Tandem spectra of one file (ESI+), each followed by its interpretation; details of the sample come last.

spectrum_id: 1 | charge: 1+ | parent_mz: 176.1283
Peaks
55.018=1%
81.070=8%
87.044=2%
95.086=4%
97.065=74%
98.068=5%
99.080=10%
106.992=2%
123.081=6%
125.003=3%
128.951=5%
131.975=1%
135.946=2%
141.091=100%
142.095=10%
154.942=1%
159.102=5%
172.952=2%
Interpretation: Likely formula C8H14O3 ([M+NH4]+, ion C8H18NO3+). (p = 0.97). Retention time: 1.1 min.
Structure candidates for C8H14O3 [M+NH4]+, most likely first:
  5-ethyl-5-[(1R)-1-hydroxyethyl]oxolan-2-one, CCC1(C(C)O)CCC(=O)O1: 5%
  4-ethyl-5-oxohexanoic acid, CCC(CCC(=O)O)C(C)=O: 5%
  6-(1-hydroxyethyl)-5-methyloxan-2-one, CC(O)C1OC(=O)CCC1C: 4%
  something else: 86%
Peak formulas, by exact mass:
  159.102 = C8H15O3+ (loss of NH3)
  141.091 = C8H13O2+ (loss of H2O + NH3)
  123.081 = C8H11O+ (loss of 2 H2O + NH3)
  99.080 = C6H11O+ (loss of C2H7NO2)
  97.065 = C6H9O+ (loss of C2H9NO2)
  95.086 = C7H11+ (loss of CH7NO3)
  81.070 = C6H9+ (loss of C2H9NO3)

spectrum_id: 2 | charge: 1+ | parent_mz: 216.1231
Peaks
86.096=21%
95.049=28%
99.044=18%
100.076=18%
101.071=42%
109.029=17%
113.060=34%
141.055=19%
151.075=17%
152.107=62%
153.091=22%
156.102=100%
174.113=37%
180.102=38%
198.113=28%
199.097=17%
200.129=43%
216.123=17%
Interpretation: The ion is C10H18NO4+. (p = 1.00). Retention time: 1.1 min.
Peak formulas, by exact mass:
  216.123 = C10H18NO4+ (precursor)
  199.097 = C10H15O4+ (loss of NH3)
  198.113 = C10H16NO3+ (loss of H2O)
  180.102 = C10H14NO2+ (loss of 2 H2O)
  174.113 = C8H16NO3+ (loss of C2H2O)
  156.102 = C8H14NO2+ (loss of C2H4O2)
  153.091 = C9H13O2+ (loss of CH5NO2)
  152.107 = C9H14NO+ (loss of CH2O2 + H2O)
  151.075 = C9H11O2+ (loss of CH7NO2)
  141.055 = C7H9O3+ (loss of C3H9NO)
  113.060 = C6H9O2+
  109.029 = C6H5O2+
  100.076 = C5H10NO+
  99.044 = C5H7O2+
  95.049 = C6H7O+
  86.096 = C5H12N+

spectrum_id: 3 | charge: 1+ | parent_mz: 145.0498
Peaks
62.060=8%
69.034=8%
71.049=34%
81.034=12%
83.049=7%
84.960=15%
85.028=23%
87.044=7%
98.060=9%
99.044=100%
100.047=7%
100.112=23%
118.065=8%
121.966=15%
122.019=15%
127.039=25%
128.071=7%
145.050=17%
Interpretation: The ion is C6H9O4+. (p = 1.00). Retention time: 1.1 min.
Peak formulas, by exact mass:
  145.050 = C6H9O4+ (precursor)
  127.039 = C6H7O3+ (loss of H2O)
  99.044 = C5H7O2+ (loss of CH2O2)
  87.044 = C4H7O2+ (loss of C2H2O2)
  85.028 = C4H5O2+ (loss of C2H4O2)
  83.049 = C5H7O+ (loss of CH2O3)
  81.034 = C5H5O+ (loss of CH2O2 + H2O)
  71.049 = C4H7O+ (loss of C2H2O3)
  69.034 = C4H5O+ (loss of C2H4O3)

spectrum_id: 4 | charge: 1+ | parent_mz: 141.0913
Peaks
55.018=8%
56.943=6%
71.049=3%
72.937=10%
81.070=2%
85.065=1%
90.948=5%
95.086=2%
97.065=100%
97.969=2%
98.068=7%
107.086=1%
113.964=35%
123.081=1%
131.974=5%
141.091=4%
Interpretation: The ion is C8H13O2+. (p = 1.00). Retention time: 1.1 min.
Structure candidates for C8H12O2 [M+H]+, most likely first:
  ethenyl hex-2-enoate, C=COC(=O)C=CCCC: 23%
  6-ethenoxyhex-1-en-3-one, C=COCCCC(=O)C=C: 7%
  CCCC=CC(=O)CC=O (in silico): 5%
  5-oxooct-6-enal, CC=CC(=O)CCCC=O: 4%
  ethenyl 4-methylpent-2-enoate, C=COC(=O)C=CC(C)C: 4%
  something else: 57%
Peak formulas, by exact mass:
  141.091 = C8H13O2+ (precursor)
  97.065 = C6H9O+ (loss of C2H4O)
  55.018 = C3H3O+ (loss of C5H10O)

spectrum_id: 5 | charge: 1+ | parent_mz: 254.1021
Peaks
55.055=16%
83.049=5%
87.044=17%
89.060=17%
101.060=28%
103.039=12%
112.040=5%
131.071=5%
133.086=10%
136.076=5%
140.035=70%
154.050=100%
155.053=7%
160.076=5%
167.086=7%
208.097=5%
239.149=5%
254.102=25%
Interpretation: Likely formula C12H15NO5 ([M+H]+, ion C12H16NO5+). (p = 0.97). Retention time: 1.1 min.
Peak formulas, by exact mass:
  254.102 = C12H16NO5+ (precursor)
  208.097 = C11H14NO3+ (loss of CH2O2)
  160.076 = C10H10NO+ (loss of C2H6O4)
  154.050 = C7H8NO3+
  140.035 = C6H6NO3+
  136.076 = C8H10NO+
  133.086 = C6H13O3+
  131.071 = C6H11O3+
  112.040 = C5H6NO2+
  103.039 = C4H7O3+
  101.060 = C5H9O2+
  89.060 = C4H9O2+
  87.044 = C4H7O2+
  83.049 = C5H7O+
  55.055 = C4H7+

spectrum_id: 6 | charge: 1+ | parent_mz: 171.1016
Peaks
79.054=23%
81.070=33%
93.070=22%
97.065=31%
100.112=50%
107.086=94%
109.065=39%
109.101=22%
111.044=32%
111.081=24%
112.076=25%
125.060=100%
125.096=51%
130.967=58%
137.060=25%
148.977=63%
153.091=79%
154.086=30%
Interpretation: Likely formula C9H14O3 ([M+H]+, ion C9H15O3+). (p = 0.94). Retention time: 1.2 min.
Structure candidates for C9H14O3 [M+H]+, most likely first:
  4-hydroxybut-2-enyl 2-methylbut-2-enoate, CC=C(C)C(=O)OCC=CCO: 10%
  3-Hexenyl pyruvate, CCC=CCCOC(=O)C(C)=O: 3%
  something else: 87%
Peak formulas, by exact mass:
  153.091 = C9H13O2+ (loss of H2O)
  137.060 = C8H9O2+ (loss of CH6O)
  125.096 = C8H13O+ (loss of CH2O2)
  125.060 = C7H9O2+ (loss of C2H6O)
  111.081 = C7H11O+ (loss of C2H4O2)
  111.044 = C6H7O2+ (loss of C3H8O)
  109.101 = C8H13+ (loss of CH2O3)
  109.065 = C7H9O+ (loss of C2H6O2)
  107.086 = C8H11+ (loss of CH2O2 + H2O)
  97.065 = C6H9O+ (loss of C3H6O2)
  93.070 = C7H9+ (loss of C2H6O3)
  81.070 = C6H9+ (loss of C3H6O3)
  79.054 = C6H7+ (loss of C3H8O3)

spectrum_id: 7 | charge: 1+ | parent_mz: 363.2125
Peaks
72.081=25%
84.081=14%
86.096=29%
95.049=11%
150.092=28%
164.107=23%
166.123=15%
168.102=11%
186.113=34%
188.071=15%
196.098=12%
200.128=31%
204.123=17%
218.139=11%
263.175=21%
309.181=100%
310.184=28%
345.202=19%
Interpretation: Likely formula C16H30N2O7 ([M+H]+, ion C16H31N2O7+). (p = 0.94). Retention time: 1.2 min.
Peak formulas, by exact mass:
  345.202 = C16H29N2O6+ (loss of H2O)
  309.181 = C16H25N2O4+ (loss of 3 H2O)
  263.175 = C15H23N2O2+
  218.139 = C10H20NO4+
  204.123 = C9H18NO4+
  200.128 = C10H18NO3+
  196.098 = C10H14NO3+
  188.071 = C11H10NO2+
  186.113 = C9H16NO3+
  168.102 = C9H14NO2+
  166.123 = C10H16NO+
  164.107 = C10H14NO+
  150.092 = C9H12NO+
  95.049 = C6H7O+
  86.096 = C5H12N+
  84.081 = C5H10N+
  72.081 = C4H10N+

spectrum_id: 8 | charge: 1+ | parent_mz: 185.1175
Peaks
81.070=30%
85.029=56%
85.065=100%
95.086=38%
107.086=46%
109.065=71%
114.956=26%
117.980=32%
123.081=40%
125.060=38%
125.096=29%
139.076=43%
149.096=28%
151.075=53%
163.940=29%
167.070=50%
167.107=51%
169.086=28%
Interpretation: The ion is C10H17O3+. (p = 0.94). Retention time: 1.2 min.
Peak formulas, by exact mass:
  169.086 = C9H13O3+ (loss of CH4)
  167.107 = C10H15O2+ (loss of H2O)
  151.075 = C9H11O2+ (loss of CH6O)
  149.096 = C10H13O+ (loss of 2 H2O)
  139.076 = C8H11O2+ (loss of C2H6O)
  125.096 = C8H13O+ (loss of C2H4O2)
  125.060 = C7H9O2+ (loss of C3H8O)
  123.081 = C8H11O+ (loss of C2H6O2)
  109.065 = C7H9O+ (loss of C3H8O2)
  107.086 = C8H11+ (loss of C2H6O3)
  95.086 = C7H11+ (loss of C3H6O3)
  85.065 = C5H9O+
  85.029 = C4H5O2+
  81.070 = C6H9+

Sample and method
Species: Homo sapiens
Mass spectrometer: Q Exactive
Study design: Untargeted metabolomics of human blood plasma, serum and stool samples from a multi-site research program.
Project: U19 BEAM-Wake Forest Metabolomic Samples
Tags: Serum, Plasma, Fecal
